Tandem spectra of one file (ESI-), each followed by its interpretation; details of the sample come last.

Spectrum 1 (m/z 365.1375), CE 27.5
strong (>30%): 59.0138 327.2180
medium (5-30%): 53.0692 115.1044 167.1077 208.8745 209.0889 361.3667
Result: Unassigned.

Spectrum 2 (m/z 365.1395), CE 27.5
strong (>30%): 119.0504 [C8H7O-] 365.1396 [C22H21O5- (precursor)]
medium (5-30%): 245.0820 [C14H13O4-] 263.0925 [C14H15O5-]
weak (<5%): 120.0537
Result: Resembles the [M-H]- spectrum of isoxanthohumol (COc1cc(O)c(CC=C(C)C)c2c1C(=O)CC(c1ccc(O)cc1)O2, m/z 353.1394); the precursor differs by +C. 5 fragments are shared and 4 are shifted. Ion C22H21O5-, neutral C22H22O5. The link is tentative.

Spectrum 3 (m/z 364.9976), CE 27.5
strong (>30%): 285.0409 [C15H9O6- (SO3 lost)]
medium (5-30%): 175.0403 199.0402 [C12H7O3-] 217.0508 [C12H9O4-] 286.0443
weak (<5%): 133.0297 [C8H5O2-] 364.9979 [C15H9O9S- (precursor)]
Result: Likely formula C15H10O9S ([M-H]-, ion C15H9O9S-). Confidence 0.94.

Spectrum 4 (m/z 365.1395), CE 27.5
strong (>30%): 119.0504 [C8H7O-] 365.1393 [C22H21O5- (precursor)]
medium (5-30%): 59.0139 173.0974 245.0819 [C14H13O4-] 263.0924 [C14H15O5-]
weak (<5%): 120.0536 217.0875 [C13H13O3-]
Result: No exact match. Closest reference: isoxanthohumol, COc1cc(O)c(CC=C(C)C)c2c1C(=O)CC(c1ccc(O)cc1)O2 ([M-H]- 353.1394), shifted by +12.0000 (+C). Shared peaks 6, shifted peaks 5. That gives C22H22O5 ([M-H]-). The link is tentative.

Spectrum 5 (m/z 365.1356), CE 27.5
strong (>30%): 59.0139 [C2H3O2-] 162.0562 [C9H8NO2-] 178.0512 [C9H8NO3-] 242.1191 [C15H16NO2-] 267.1141 [C16H15N2O2- (CH6O5 lost)] 285.1247 [C16H17N2O3- (CH4O4 lost)] 329.1143 [C17H17N2O5- (2 H2O lost)] 365.1361 [C17H21N2O7- (precursor)]
medium (5-30%): 71.0138 [C3H3O2-] 112.0405 [C5H6NO2-] 118.0664 [C8H8N-] 122.0610 [C7H8NO-] 124.0407 [C6H6NO2-] 134.0615 [C8H8NO-] 138.0564 [C7H8NO2-] 146.0610 [C9H8NO-] 148.0406 [C8H6NO2-] 150.0563 [C8H8NO2-] 184.0616 [C8H10NO4-] 252.0914 [C15H12N2O2-•] 286.1294 347.1250 [C17H19N2O6- (H2O lost)]
Result: C17H21N2O7- fits the precursor and fragments; [M-H]- of C17H22N2O7. Structure not assigned.

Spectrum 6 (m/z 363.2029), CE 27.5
strong (>30%): 59.0139 [C2H3O2-] 71.0139 [C3H3O2-] 89.0246 [C3H5O3-] 101.0245 [C4H5O3-] 119.0352 [C4H7O4-] 363.2026 [C17H31O8- (precursor)]
medium (5-30%): 58.0059 72.9932 [C2HO3-] 85.0296 [C4H5O2-] 95.0137 [C5H3O2-] 113.0247 [C5H5O3-] 135.0453 [C8H7O2-] 183.1393 [C11H19O2-] 201.1493 [C11H21O3-] 268.0388 283.0250 283.0613
weak (<5%): 179.0350 [C9H7O4-]
Result: Likely formula C17H32O8 ([M-H]-, ion C17H31O8-). Likely class: Fatty Acyls. Confidence 0.99.
Chance of each structure for C17H32O8 [M-H]-: CCCCCC(CCCCC(=O)O)OC1OC(CO)C(O)C(O)C1O (in silico) (9%); CCCCC(CCCCCC(=O)O)OC1OC(CO)C(O)C(O)C1O (in silico) (6%); none of these (85%)

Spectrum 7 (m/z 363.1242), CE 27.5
strong (>30%): 119.0504 [C8H7O-] 363.1241 [C22H19O5- (precursor)]
medium (5-30%): 135.0090 181.0658 [C13H9O-] 243.0662 [C14H11O4-]
weak (<5%): 120.0537 225.0554 [C14H9O3-] 255.0664 [C15H11O4-]
Result: Likely formula C22H20O5 ([M-H]-, ion C22H19O5-). Confidence 0.99.

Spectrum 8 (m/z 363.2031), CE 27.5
strong (>30%): 59.0139 [C2H3O2-]
medium (5-30%): 71.0139 [C3H3O2-] 101.0245 [C4H5O3-]
Result: The ion is C17H31O8-. Confidence 1.00.

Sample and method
Source given for the study: Rhynchosia volubilis
Mass spectrometer: Q Exactive
Dataset: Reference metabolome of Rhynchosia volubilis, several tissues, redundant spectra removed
